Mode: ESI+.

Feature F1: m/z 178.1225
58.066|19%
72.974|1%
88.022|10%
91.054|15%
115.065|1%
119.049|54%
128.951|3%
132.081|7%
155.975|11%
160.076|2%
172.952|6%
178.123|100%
Composition C11H16NO+; not identified further. (p = 1.00). RT 5.2 min.
Ranked candidates for C11H16NO [M]+: (3-formylphenyl)methyl-trimethylazanium, C[N+](C)(C)Cc1cccc(C=O)c1: 34%; (2-formylphenyl)methyl-trimethylazanium, C[N+](C)(C)Cc1ccccc1C=O: 27%; trimethyl(phenacyl)azanium, C[N+](C)(C)CC(=O)c1ccccc1: 16%; (4-formylphenyl)methyl-trimethylazanium, C[N+](C)(C)Cc1ccc(C=O)cc1: 4%; none of these: 19%
Peaks: 178.123 C11H16NO+ precursor; 132.081 C9H10N+ (loss of C2H6O); 119.049 C8H7O+ (loss of C3H9N); 91.054 C7H7+ (loss of C4H9NO); 58.066 C3H8N+

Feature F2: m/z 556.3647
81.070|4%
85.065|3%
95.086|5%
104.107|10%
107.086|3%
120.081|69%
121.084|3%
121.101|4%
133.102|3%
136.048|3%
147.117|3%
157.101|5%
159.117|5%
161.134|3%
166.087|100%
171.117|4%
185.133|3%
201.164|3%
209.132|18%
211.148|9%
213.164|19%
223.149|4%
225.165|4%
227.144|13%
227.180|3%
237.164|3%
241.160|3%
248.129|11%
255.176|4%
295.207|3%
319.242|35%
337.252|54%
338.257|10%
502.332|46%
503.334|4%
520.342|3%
[M+H]+, C33H49NO6, CC(CCC(=O)NC(Cc1ccccc1)C(=O)O)C1CCC2C3C(O)CC4CC(O)CCC4(C)C3CC(O)C12C, Phe-CA [level 2]. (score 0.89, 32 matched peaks). RT 5.3 min.
Peaks: 520.342 C33H46NO4+ (loss of 2 H2O); 502.332 C33H44NO3+ (loss of 3 H2O); 337.252 C24H33O+; 319.242 C24H31+; 295.207 C21H27O+; 248.129 C14H18NO3+ from *C(C)CCC(=O)NC(Cc1ccccc1)C(=O)O; 241.160 C17H21O+; 237.164 C18H21+; 227.180 C17H23+; 227.144 C16H19O+; 225.165 C17H21+; 223.149 C17H19+; 213.164 C16H21+; 211.148 C16H19+; 209.132 C16H17+; 201.164 C15H21+; 185.133 C14H17+; 171.117 C13H15+; 166.087 C9H12NO2+ from *NC(Cc1ccccc1)C(=O)O; 159.117 C12H15+; 157.101 C12H13+; 147.117 C11H15+; 133.102 C10H13+; 121.101 C9H13+; 120.081 C8H10N+ phenylalanine immonium; 107.086 C8H11+; 95.086 C7H11+; 85.065 C5H9O+; 81.070 C6H9+

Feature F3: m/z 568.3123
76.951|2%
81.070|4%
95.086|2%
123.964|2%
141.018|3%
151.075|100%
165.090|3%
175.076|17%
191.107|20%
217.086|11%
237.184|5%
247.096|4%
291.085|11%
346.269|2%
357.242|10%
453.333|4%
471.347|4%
Likely formula C29H42O10 ([M+NH4]+, ion C29H46NO10+). (p = 0.98). RT 5.3 min.
Peaks: 357.242 C23H33O3+; 237.184 C15H25O2+; 217.086 C13H13O3+; 191.107 C12H15O2+; 175.076 C11H11O2+; 151.075 C9H11O2+

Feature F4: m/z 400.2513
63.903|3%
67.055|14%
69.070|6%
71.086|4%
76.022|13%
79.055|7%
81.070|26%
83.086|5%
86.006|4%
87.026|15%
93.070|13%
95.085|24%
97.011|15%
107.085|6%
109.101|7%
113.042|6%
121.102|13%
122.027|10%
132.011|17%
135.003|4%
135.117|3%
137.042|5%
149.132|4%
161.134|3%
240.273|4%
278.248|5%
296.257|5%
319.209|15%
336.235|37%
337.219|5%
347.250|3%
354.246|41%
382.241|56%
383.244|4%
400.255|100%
Unassigned. RT 5.3 min.

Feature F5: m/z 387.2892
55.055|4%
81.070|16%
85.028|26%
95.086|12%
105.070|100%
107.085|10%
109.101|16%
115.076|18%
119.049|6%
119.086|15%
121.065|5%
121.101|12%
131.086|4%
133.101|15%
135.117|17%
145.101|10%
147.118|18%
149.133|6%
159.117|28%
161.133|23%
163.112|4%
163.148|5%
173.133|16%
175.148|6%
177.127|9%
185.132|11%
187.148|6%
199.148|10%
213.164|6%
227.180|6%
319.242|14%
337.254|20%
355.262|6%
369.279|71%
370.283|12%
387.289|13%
Composition C25H39O3+; not identified further. Likely class: Steroids and steroid derivatives. (p = 1.00). RT 5.3 min.
Peaks: 387.289 C25H39O3+ precursor; 369.279 C25H37O2+ (loss of H2O); 355.262 C24H35O2+ (loss of CH4O); 337.254 C24H33O+ (loss of CH6O2); 319.242 C24H31+ (loss of CH8O3); 227.180 C17H23+; 213.164 C16H21+; 199.148 C15H19+; 187.148 C14H19+; 185.132 C14H17+; 177.127 C12H17O+; 175.148 C13H19+; 173.133 C13H17+; 163.148 C12H19+; 163.112 C11H15O+; 161.133 C12H17+; 159.117 C12H15+; 149.133 C11H17+; 147.118 C11H15+; 145.101 C11H13+; 135.117 C10H15+; 133.101 C10H13+; 131.086 C10H11+; 121.101 C9H13+; 121.065 C8H9O+; 119.086 C9H11+; 119.049 C8H7O+; 115.076 C6H11O2+; 109.101 C8H13+; 107.085 C8H11+; 105.070 C8H9+; 95.086 C7H11+; 85.028 C4H5O2+; 81.070 C6H9+; 55.055 C4H7+

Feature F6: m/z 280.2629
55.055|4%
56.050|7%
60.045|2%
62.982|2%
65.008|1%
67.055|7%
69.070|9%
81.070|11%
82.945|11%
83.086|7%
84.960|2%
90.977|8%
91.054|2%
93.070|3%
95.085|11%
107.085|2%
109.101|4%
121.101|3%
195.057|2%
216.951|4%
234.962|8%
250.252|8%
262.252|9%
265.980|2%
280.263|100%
Composition C18H34NO+; not identified further. (p = 0.99). RT 5.5 min.
Peaks: 280.263 C18H34NO+ precursor; 262.252 C18H32N+ (loss of H2O); 250.252 C17H32N+ (loss of CH2O); 121.101 C9H13+; 109.101 C8H13+; 107.085 C8H11+; 95.085 C7H11+; 93.070 C7H9+; 91.054 C7H7+; 83.086 C6H11+; 81.070 C6H9+; 69.070 C5H9+; 67.055 C5H7+; 60.045 C2H6NO+; 56.050 C3H6N+; 55.055 C4H7+

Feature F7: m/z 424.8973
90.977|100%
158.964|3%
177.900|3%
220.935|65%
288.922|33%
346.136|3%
Unassigned. RT 5.5 min.

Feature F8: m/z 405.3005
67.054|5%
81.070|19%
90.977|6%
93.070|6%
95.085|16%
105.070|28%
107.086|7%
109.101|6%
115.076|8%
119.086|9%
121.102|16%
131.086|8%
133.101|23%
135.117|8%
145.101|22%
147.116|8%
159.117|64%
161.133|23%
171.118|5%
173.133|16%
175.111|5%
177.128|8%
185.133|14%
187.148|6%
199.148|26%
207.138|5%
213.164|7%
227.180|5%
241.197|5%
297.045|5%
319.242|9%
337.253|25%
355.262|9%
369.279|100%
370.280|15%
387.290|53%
Level 3: C25H40O4 | [M+H]+ | C12CC(=O)C3CC(O)CCC3(C)C1CCC1(C)C(C(C)CCC(=O)OC)CCC21 or isomer. (Lipids and lipid-like molecules / Steroids and steroid derivatives). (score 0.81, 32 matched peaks). RT 5.5 min.
Peaks: 387.290 C25H39O3+ (loss of H2O); 369.279 C25H37O2+ (loss of 2 H2O); 337.253 C24H33O+ (loss of CH8O3); 319.242 C24H31+ (loss of CH10O4); 213.164 C16H21+; 207.138 C13H19O2+; 199.148 C15H19+; 187.148 C14H19+; 185.133 C14H17+; 177.128 C12H17O+; 175.111 C12H15O+; 173.133 C13H17+; 171.118 C13H15+; 161.133 C12H17+; 159.117 C12H15+; 147.116 C11H15+; 145.101 C11H13+; 135.117 C10H15+; 133.101 C10H13+; 131.086 C10H11+; 121.102 C9H13+; 119.086 C9H11+; 115.076 C6H11O2+; 109.101 C8H13+; 107.086 C8H11+; 105.070 C8H9+; 95.085 C7H11+; 93.070 C7H9+; 81.070 C6H9+

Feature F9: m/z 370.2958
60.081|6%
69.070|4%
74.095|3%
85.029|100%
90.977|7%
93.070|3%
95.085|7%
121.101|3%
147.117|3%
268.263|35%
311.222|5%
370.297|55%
Level 3: CAR 14:1 | C21H39NO4 | [M+H]+. RT 5.6 min.
Peaks: 370.297 C21H40NO4+ precursor; 311.222 C18H31O4+ (loss of C3H9N); 268.263 C17H34NO+; 95.085 C7H11+; 85.029 C4H5O2+; 60.081 C3H10N+

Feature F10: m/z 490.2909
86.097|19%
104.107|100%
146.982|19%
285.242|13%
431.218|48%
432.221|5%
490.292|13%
[M+Na]+ of LPC 14:0, C22H46NO7P; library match, given at the level the spectrum supports. Compound class: lysophosphatidylcholine. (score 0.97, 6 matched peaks). RT 5.6 min.
Peaks: 490.292 C22H46NNaO7P+ precursor; 431.218 C19H37NaO7P+ (loss of C3H9N); 285.242 C17H33O3+; 146.982 C2H5NaO4P+; 104.107 C5H14NO+; 86.097 C5H12N+

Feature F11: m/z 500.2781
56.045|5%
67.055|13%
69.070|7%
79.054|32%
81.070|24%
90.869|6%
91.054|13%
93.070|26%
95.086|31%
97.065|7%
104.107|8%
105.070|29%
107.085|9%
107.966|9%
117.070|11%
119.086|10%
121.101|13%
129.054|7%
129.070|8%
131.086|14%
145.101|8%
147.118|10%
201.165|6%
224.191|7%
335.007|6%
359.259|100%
Level 3: LPE 20:5 | C25H42NO7P | [M+H]+. Double-bond position and branching are not determined. RT 5.7 min.
Peaks: 359.259 C23H35O3+; 201.165 C15H21+; 147.118 C11H15+; 145.101 C11H13+; 131.086 C10H11+; 129.070 C10H9+; 129.054 C6H9O3+; 121.101 C9H13+; 119.086 C9H11+; 117.070 C9H9+; 107.085 C8H11+; 105.070 C8H9+; 97.065 C6H9O+; 95.086 C7H11+; 93.070 C7H9+; 91.054 C7H7+; 81.070 C6H9+; 79.054 C6H7+; 69.070 C5H9+; 67.055 C5H7+

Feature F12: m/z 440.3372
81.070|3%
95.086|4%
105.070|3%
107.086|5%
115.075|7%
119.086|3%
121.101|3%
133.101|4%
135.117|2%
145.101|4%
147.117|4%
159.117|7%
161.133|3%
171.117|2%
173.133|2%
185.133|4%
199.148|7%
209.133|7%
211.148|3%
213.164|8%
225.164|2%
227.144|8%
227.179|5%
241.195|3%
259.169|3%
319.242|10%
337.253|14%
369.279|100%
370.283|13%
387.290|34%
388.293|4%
[M+NH4]+ of C25H42O5. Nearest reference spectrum Cholic Acid, Methyl Ester, C12CC(O)CCC1(C)C1CC(O)C3(C)C(C(C)CCC(=O)OC)CCC3C1C(O)C2; the fit is partial, so an isomer is as likely. Belongs to Lipids and lipid-like molecules > Steroids and steroid derivatives. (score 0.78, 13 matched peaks). RT 5.7 min.
Peaks: 387.290 C25H39O3+ (loss of 2 H2O + NH3); 369.279 C25H37O2+ (loss of H9NO3); 337.253 C24H33O+; 241.195 C18H25+; 213.164 C16H21+; 209.133 C16H17+; 199.148 C15H19+; 159.117 C12H15+; 115.075 C6H11O2+

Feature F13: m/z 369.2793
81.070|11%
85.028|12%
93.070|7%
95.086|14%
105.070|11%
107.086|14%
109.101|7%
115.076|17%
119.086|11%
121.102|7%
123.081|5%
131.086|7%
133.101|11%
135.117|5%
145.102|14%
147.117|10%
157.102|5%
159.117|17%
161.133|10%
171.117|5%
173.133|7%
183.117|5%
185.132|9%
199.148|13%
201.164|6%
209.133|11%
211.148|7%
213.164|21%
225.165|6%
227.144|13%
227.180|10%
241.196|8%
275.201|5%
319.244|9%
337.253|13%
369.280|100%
Composition C25H37O2+; not identified further. Likely class: Steroids and steroid derivatives. (p = 1.00). RT 5.7 min.
Peaks: 369.280 C25H37O2+ precursor; 337.253 C24H33O+ (loss of CH4O); 319.244 C24H31+ (loss of CH6O2); 275.201 C18H27O2+ (loss of C7H10); 241.196 C18H25+; 227.180 C17H23+; 227.144 C16H19O+; 213.164 C16H21+; 211.148 C16H19+; 209.133 C16H17+; 201.164 C15H21+; 199.148 C15H19+; 185.132 C14H17+; 183.117 C14H15+; 173.133 C13H17+; 171.117 C13H15+; 161.133 C12H17+; 159.117 C12H15+; 157.102 C12H13+; 147.117 C11H15+; 145.102 C11H13+; 135.117 C10H15+; 133.101 C10H13+; 131.086 C10H11+; 123.081 C8H11O+; 121.102 C9H13+; 119.086 C9H11+; 115.076 C6H11O2+; 109.101 C8H13+; 107.086 C8H11+; 105.070 C8H9+; 95.086 C7H11+; 93.070 C7H9+; 85.028 C4H5O2+; 81.070 C6H9+

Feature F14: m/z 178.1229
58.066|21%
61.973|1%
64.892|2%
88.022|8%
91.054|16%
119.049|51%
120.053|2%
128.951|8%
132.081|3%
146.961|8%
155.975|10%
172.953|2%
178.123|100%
Composition C11H16NO+; not identified further. (p = 1.00). RT 5.7 min.
Ranked candidates for C11H16NO [M]+: (3-formylphenyl)methyl-trimethylazanium, C[N+](C)(C)Cc1cccc(C=O)c1: 34%; (2-formylphenyl)methyl-trimethylazanium, C[N+](C)(C)Cc1ccccc1C=O: 27%; trimethyl(phenacyl)azanium, C[N+](C)(C)CC(=O)c1ccccc1: 16%; (4-formylphenyl)methyl-trimethylazanium, C[N+](C)(C)Cc1ccc(C=O)cc1: 4%; none of these: 19%
Peaks: 178.123 C11H16NO+ precursor; 132.081 C9H10N+ (loss of C2H6O); 119.049 C8H7O+ (loss of C3H9N); 91.054 C7H7+ (loss of C4H9NO); 58.066 C3H8N+

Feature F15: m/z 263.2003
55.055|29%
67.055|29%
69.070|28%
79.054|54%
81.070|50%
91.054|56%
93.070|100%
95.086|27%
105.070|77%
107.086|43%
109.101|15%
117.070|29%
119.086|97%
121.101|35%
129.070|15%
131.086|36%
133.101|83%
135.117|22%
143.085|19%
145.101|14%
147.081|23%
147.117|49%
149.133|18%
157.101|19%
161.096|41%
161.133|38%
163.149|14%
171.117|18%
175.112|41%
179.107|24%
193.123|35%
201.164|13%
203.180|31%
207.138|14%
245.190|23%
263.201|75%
Composition C17H27O2+; not identified further. (p = 1.00). RT 5.8 min.
Peaks: 263.201 C17H27O2+ precursor; 245.190 C17H25O+ (loss of H2O); 207.138 C13H19O2+ (loss of C4H8); 203.180 C15H23+ (loss of C2H4O2); 201.164 C15H21+ (loss of C2H6O2); 193.123 C12H17O2+ (loss of C5H10); 179.107 C11H15O2+ (loss of C6H12); 175.112 C12H15O+ (loss of C5H12O); 163.149 C12H19+; 161.133 C12H17+; 161.096 C11H13O+; 149.133 C11H17+; 147.117 C11H15+; 147.081 C10H11O+; 145.101 C11H13+; 143.085 C11H11+; 135.117 C10H15+; 133.101 C10H13+; 131.086 C10H11+; 129.070 C10H9+; 121.101 C9H13+; 119.086 C9H11+; 117.070 C9H9+; 109.101 C8H13+; 107.086 C8H11+; 105.070 C8H9+; 95.086 C7H11+; 93.070 C7H9+; 91.054 C7H7+; 81.070 C6H9+; 79.054 C6H7+; 69.070 C5H9+; 67.055 C5H7+; 55.055 C4H7+

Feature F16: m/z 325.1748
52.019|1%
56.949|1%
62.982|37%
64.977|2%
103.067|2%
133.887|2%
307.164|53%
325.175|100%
No annotation. RT 5.8 min.

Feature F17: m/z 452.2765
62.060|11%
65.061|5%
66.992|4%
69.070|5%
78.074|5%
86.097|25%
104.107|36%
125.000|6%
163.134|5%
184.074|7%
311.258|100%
Composition C21H43NO7P+; not identified further. Likely class: Glycerophospholipids. (p = 1.00). RT 5.8 min.
Peaks: 311.258 C19H35O3+; 184.074 C5H15NO4P+; 163.134 C8H19O3+; 125.000 C2H6O4P+; 104.107 C5H14NO+; 86.097 C5H12N+; 69.070 C5H9+; 62.060 C2H8NO+

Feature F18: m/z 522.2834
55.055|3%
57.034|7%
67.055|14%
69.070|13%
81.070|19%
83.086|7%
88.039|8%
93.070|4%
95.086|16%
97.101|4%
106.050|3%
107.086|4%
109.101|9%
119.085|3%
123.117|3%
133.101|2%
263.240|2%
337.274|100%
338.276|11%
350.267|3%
Composition C24H45NO9P+; not identified further. Likely class: Glycerophospholipids. (p = 0.99). RT 5.8 min.
Peaks: 337.274 C21H37O3+; 109.101 C8H13+; 95.086 C7H11+; 88.039 C3H6NO2+; 83.086 C6H11+; 81.070 C6H9+; 69.070 C5H9+; 67.055 C5H7+; 57.034 C3H5O+
